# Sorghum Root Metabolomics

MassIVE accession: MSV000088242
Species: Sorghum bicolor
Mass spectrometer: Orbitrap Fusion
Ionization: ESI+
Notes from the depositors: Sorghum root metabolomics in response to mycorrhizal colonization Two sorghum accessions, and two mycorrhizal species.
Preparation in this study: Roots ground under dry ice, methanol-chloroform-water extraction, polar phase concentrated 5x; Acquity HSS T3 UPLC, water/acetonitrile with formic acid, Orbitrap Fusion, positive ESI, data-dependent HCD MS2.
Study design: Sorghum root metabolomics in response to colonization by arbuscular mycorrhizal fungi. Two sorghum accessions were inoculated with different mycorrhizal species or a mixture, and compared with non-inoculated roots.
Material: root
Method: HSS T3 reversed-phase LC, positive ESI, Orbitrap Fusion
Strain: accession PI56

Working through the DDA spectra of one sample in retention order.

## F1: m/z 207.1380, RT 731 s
91.0536=225 (C7H7+)
95.0486=999 (C6H7O+)
105.0691=152 (C8H9+)
107.0486=927 (C7H7O+)
115.9636=314
116.9712=214
119.0487=140 (C8H7O+ (C5H12O lost))
121.0642=948 (C8H9O+ (C5H10O lost))
123.0435=743 (C7H7O2+ (C6H12 lost))
123.0798=136 (C8H11O+ (C5H8O lost))
133.0639=201 (C9H9O+ (C4H10O lost))
133.1010=115 (C10H13+ (C3H6O2 lost))
133.9741=125
135.0799=356 (C9H11O+ (C4H8O lost))
137.0590=119 (C8H9O2+ (C5H10 lost))
146.0720=129 (C10H10O+•)
149.0956=225 (C10H13O+ (C3H6O lost))
151.0748=397 (C9H11O2+ (C4H8 lost))
161.0956=428 (C11H13O+ (C2H6O lost))
165.0906=100 (C10H13O2+ (C3H6 lost))
165.9776=261
178.0983=144 (C11H14O2+•)
Ion formula C13H19O2+; adduct and structure open. (p = 0.99)

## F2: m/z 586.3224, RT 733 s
81.0331=61 (C5H5O+)
85.0279=363 (C4H5O2+)
87.0071=63 (C3H3O3+)
97.0282=103 (C5H5O2+)
99.0435=64 (C5H7O2+)
105.0177=237 (C3H5O4+)
109.0280=109 (C6H5O2+)
109.1006=54 (C8H13+)
127.0384=497 (C6H7O3+)
131.8247=48
145.0488=146 (C6H9O4+)
149.1320=55 (C11H17+)
154.8496=44
159.0284=198 (C6H7O5+)
175.1470=124 (C13H19+)
189.0380=63 (C7H9O6+)
231.0494=133 (C9H11O7+)
257.2258=999 (C19H29+)
275.2368=146
285.2210=97 (C20H29O+)
321.2422=121
Likely formula C29H44O11 ([M+NH4]+, ion C29H48NO11+). (p = 0.97)

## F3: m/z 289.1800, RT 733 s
93.0693=353 (C7H9+)
95.0850=301 (C7H11+)
105.0693=339 (C8H9+)
107.0850=440 (C8H11+)
109.0642=999 (C7H9O+)
119.0849=375 (C9H11+)
121.0641=228 (C8H9O+)
123.0799=227 (C8H11O+)
131.0850=356 (C10H11+)
135.0799=805 (C9H11O+)
137.0957=348 (C9H13O+)
143.0850=328 (C11H11+)
145.1005=594 (C11H13+)
147.0798=231 (C10H11O+)
157.1006=225 (C12H13+)
159.1163=308 (C12H15+)
169.1008=379 (C13H13+)
171.1162=459 (C13H15+)
173.0957=314 (C12H13O+)
187.1113=367 (C13H15O+)
198.1033=278 (C14H14O+•)
213.1269=477 (C15H17O+ (C3H8O2 lost))
Ion formula C18H25O3+; adduct and structure open. (p = 1.00)

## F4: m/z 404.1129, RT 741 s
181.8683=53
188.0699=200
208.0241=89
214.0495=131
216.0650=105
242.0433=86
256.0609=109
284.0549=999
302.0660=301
No confident match or formula.

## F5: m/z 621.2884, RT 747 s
227.0509=39 (C8H12NaO6+)
535.2862=171 (C27H44NaO9+ (C3H2O3 lost))
559.2842=55 (C29H44NaO9+ (CH2O3 lost))
577.2960=943 (C29H46NaO10+ (CO2 lost))
621.2862=999 (C30H46NaO12+ (precursor))
Likely formula C30H46O12 ([M+Na]+, ion C30H46NaO12+). (p = 0.95)

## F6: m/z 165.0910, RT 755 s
91.0537=102 (C7H7+ (C3H6O2 lost))
93.0695=59
95.0486=118 (C6H7O+ (C4H6O lost))
103.0537=180 (C8H7+ (C2H6O2 lost))
105.0693=999 (C8H9+ (C2H4O2 lost))
106.0772=50
119.0850=292 (C9H11+ (CH2O2 lost))
121.1006=362 (C9H13+ (CO2 lost))
123.0799=146
133.0756=50
147.0800=73
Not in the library, but it fragments like 6-Methylcoumarin (Cc1ccc2oc(=O)ccc2c1) offset by +4.0313 = +H4. So [M+H]+ of C10H12O2. Most simply four more hydrogens, position undetermined. The formula is firmer than the structure.

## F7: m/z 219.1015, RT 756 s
95.0488=47 (C6H7O+)
105.0692=63 (C8H9+)
117.0695=48 (C9H9+)
119.0851=55 (C9H11+)
121.0278=999 (C7H5O2+ (C6H10O lost))
131.0507=52
145.1002=62 (C11H13+ (C2H2O3 lost))
149.0591=841 (C9H9O2+ (C4H6O lost))
177.1992=51
Ion formula C13H15O3+; adduct and structure open. (p = 0.99)

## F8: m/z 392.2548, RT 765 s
209.1278=170 (C11H17N2O2+)
218.1280=77 (C12H16N3O+)
292.2015=999 (C16H26N3O2+)
Likely formula C21H33N3O4 ([M+H]+, ion C21H34N3O4+). (p = 0.99)

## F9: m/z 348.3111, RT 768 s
86.0596=81 (C4H8NO+)
95.0847=39
100.0752=32
104.0700=175 (C4H10NO2+)
228.8738=34
249.8530=33
276.2634=43
294.2777=124 (C19H36NO+ (3 H2O lost))
312.2896=262
330.2997=999 (C19H40NO3+ (H2O lost))
348.3103=80 (C19H42NO4+ (precursor))
Likely formula C19H41NO4 ([M+H]+, ion C19H42NO4+). (p = 0.98)

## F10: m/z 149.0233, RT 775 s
93.0330=237 (C6H5O+ (C2O2 lost))
93.0694=55
111.0435=556
121.0279=999 (C7H5O2+ (CO lost))
121.0390=524
135.9109=47
149.0227=638 (C8H5O3+ (precursor))
Ion formula C8H5O3+; adduct and structure open. (p = 1.00)

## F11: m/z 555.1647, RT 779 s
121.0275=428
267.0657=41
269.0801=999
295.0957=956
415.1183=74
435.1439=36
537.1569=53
Not annotated.

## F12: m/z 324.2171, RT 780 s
86.0959=999 (C5H12N+)
91.0538=62 (C7H7+)
93.0694=157 (C7H9+)
105.0689=78 (C8H9+)
107.0847=42 (C8H11+)
109.0642=58 (C7H9O+)
111.0799=54 (C7H11O+)
119.0843=72 (C9H11+)
132.1013=272 (C6H14NO2+)
133.1005=314 (C10H13+)
147.1163=294 (C11H15+)
151.0754=76
151.1112=558 (C10H15O+)
165.1277=56
175.1117=89 (C12H15O+)
193.1225=63
278.2109=95 (C17H28NO2+ (CH2O2 lost))
Level 3: C18H29NO4 | [M+H]+ | JA-L-Ile or isomer | CCC=CCC1C(=O)CCC1CC(=O)NC(C(=O)O)C(C)CC. Class: Carboxylic acids and derivatives.

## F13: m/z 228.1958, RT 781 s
81.0694=464 (C6H9+)
83.0850=218 (C6H11+)
91.0539=57 (C7H7+)
93.0694=100 (C7H9+)
95.0849=999 (C7H11+)
97.1006=82 (C7H13+)
105.0694=59 (C8H9+)
107.0849=68 (C8H11+)
109.1006=457 (C8H13+)
119.0851=61 (C9H11+)
123.1163=59 (C9H15+)
133.1005=92 (C10H13+ (C3H13NO2 lost))
Ion formula C13H26NO2+; adduct and structure open. (p = 1.00)

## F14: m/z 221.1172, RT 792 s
81.0327=45 (C5H5O+)
95.0850=43 (C7H11+)
99.0435=999 (C5H7O2+)
107.0488=96 (C7H7O+)
119.0852=75 (C9H11+)
121.0278=327 (C7H5O2+)
133.0643=141 (C9H9O+ (C4H8O2 lost))
147.0799=342 (C10H11O+ (C3H6O2 lost))
149.0591=261 (C9H9O2+ (C4H8O lost))
160.0515=65
175.0746=104 (C11H11O2+ (C2H6O lost))
190.9361=40
203.1059=48 (C13H15O2+ (H2O lost))
Ion formula C13H17O3+; adduct and structure open. (p = 1.00)

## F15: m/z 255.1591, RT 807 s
83.0851=78 (C6H11+)
95.0851=279 (C7H11+)
107.0850=226 (C8H11+)
109.1006=999 (C8H13+)
111.0799=333 (C7H11O+)
119.0846=79 (C9H11+)
121.1006=120 (C9H13+)
123.0801=77 (C8H11O+)
123.1162=170 (C9H15+)
125.0956=300 (C8H13O+)
133.1005=85 (C10H13+)
135.0800=299 (C9H11O+)
137.0956=399 (C9H13O+)
139.0748=601 (C8H11O2+)
149.1320=919 (C11H17+)
151.1476=675 (C11H19+)
153.0903=195 (C9H13O2+)
167.1425=716 (C11H19O+ (C3H4O3 lost))
173.1315=96 (C13H17+ (CH6O4 lost))
177.1267=90 (C12H17O+ (C2H6O3 lost))
191.1426=114 (C13H19O+ (CH2O2 + H2O lost))
195.1375=772 (C12H19O2+ (C2H4O2 lost))
Ion formula C14H23O4+; adduct and structure open. (p = 1.00)

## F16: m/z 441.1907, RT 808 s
121.0278=999 (C7H5O2+)
135.9547=33
179.0697=126 (C10H11O3+)
269.0807=133
305.1372=41 (C17H21O5+)
423.1809=129
Ion formula C25H29O7+; adduct and structure open. (p = 0.97)

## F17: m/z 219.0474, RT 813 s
95.0486=999 (C6H7O+)
105.0442=361
141.0001=148 (C6H5O2S+ from *S(=O)(=O)c1ccccc1)
145.0643=405 (C10H9O+ (C2H2OS lost))
163.1241=85
[M+H]+ of C12H10O2S: Diphenylsulfone, O=S(=O)(c1ccccc1)c1ccccc1. Class: Benzene and substituted derivatives. (p = 0.96).
Candidates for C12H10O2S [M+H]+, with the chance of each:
- 96% Diphenylsulfone, O=S(=O)(c1ccccc1)c1ccccc1
- 4% not listed

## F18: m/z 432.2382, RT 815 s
105.0693=999 (C8H9+)
111.0436=44 (C6H7O2+)
121.0643=405 (C8H9O+)
129.0542=46 (C6H9O3+)
309.2728=34
Likely formula C24H30O6 ([M+NH4]+, ion C24H34NO6+). (p = 0.99)

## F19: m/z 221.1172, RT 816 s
94.9243=43
107.0853=57 (C8H11+)
119.0850=47 (C9H11+)
128.9159=42
147.0798=71 (C10H11O+ (C3H6O2 lost))
175.0747=999 (C11H11O2+ (C2H6O lost))
203.1060=354 (C13H15O2+ (H2O lost))
Likely formula C13H16O3 ([M+H]+, ion C13H17O3+). (p = 0.96)

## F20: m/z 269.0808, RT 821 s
95.0849=44
107.0847=43
226.0615=220 (C14H10O3+•)
254.0571=194 (C15H10O4+•)
263.9242=38
269.0804=999 (C16H13O4+ (precursor))
Ion formula C16H13O4+; adduct and structure open. Class: Flavonoids. Possibly formed in the source. (p = 1.00)

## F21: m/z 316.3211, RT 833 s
88.0754=106 (C4H10NO+)
106.0856=129 (C4H12NO2+)
108.9631=47
124.9705=47
218.1901=69
270.7466=52
298.3098=197 (C19H40NO+ (H2O lost))
301.3245=48
316.3206=999 (C19H42NO2+ (precursor))
Ion formula C19H42NO2+; adduct and structure open. (p = 1.00).
Candidates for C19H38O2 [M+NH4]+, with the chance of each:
- 30% FA 19:0, CCCCCCCCCCCCCCCCCCC(=O)O
- 13% Methyl stearate, CCCCCCCCCCCCCCCCCC(=O)OC
- 57% not listed

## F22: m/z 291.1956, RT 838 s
81.0333=65 (C5H5O+)
81.0691=53 (C6H9+)
91.0536=47 (C7H7+)
93.0695=47 (C7H9+)
95.0486=43 (C6H7O+)
95.0850=55 (C7H11+)
105.0696=39
109.0274=102 (C6H5O2+)
131.0842=57 (C10H11+)
135.0798=56 (C9H11O+)
137.0958=42 (C9H13O+)
151.1117=47 (C10H15O+)
165.0904=999 (C10H13O2+)
171.1160=42 (C13H15+)
193.1214=54 (C12H17O2+ (C6H10O lost))
291.1954=161 (C18H27O3+ (precursor))
Ion formula C18H27O3+; adduct and structure open. (p = 1.00)

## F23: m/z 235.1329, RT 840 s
85.0642=335 (C5H9O+)
95.0485=575 (C6H7O+)
107.0485=128 (C7H7O+)
113.0591=999 (C6H9O2+)
121.0278=351 (C7H5O2+)
135.0801=56 (C9H11O+)
147.0807=90 (C10H11O+ (C4H8O2 lost))
149.0592=391 (C9H9O2+ (C5H10O lost))
161.0958=136 (C11H13O+ (C3H6O2 lost))
174.0657=51
185.2316=45
191.9467=48
206.8670=50
Ion formula C14H19O3+; adduct and structure open. (p = 1.00)

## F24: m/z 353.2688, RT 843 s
81.0694=906 (C6H9+)
93.0693=701 (C7H9+)
95.0850=999 (C7H11+)
105.0693=189 (C8H9+)
107.0849=646 (C8H11+)
109.1005=579 (C8H13+)
119.0849=265 (C9H11+)
121.1005=771 (C9H13+)
123.1162=283 (C9H15+)
131.0848=442 (C10H11+)
133.1006=323 (C10H13+)
135.1162=735 (C10H15+)
145.1006=430 (C11H13+)
147.1163=293 (C11H15+)
149.1319=564 (C11H17+)
159.1163=370 (C12H15+)
161.1319=294 (C12H17+)
163.1474=282 (C12H19+)
173.1319=422 (C13H17+)
187.1477=236 (C14H19+)
243.2101=281 (C18H27+)
261.2207=649 (C18H29O+ (C3H8O3 lost))
Lipid MG 18:3 (C21H36O4, [M+H]+); chains and positions are not fixed. (p = 0.92)

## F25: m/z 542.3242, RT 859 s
86.0958=61 (C5H12N+)
104.1064=304 (C5H14NO+)
124.9990=35
184.0729=999 (C5H15NO4P+)
Fragments are those of a lysophosphatidylcholine. Mass fits LPC 20:5, C28H48NO7P, as [M+H]+.
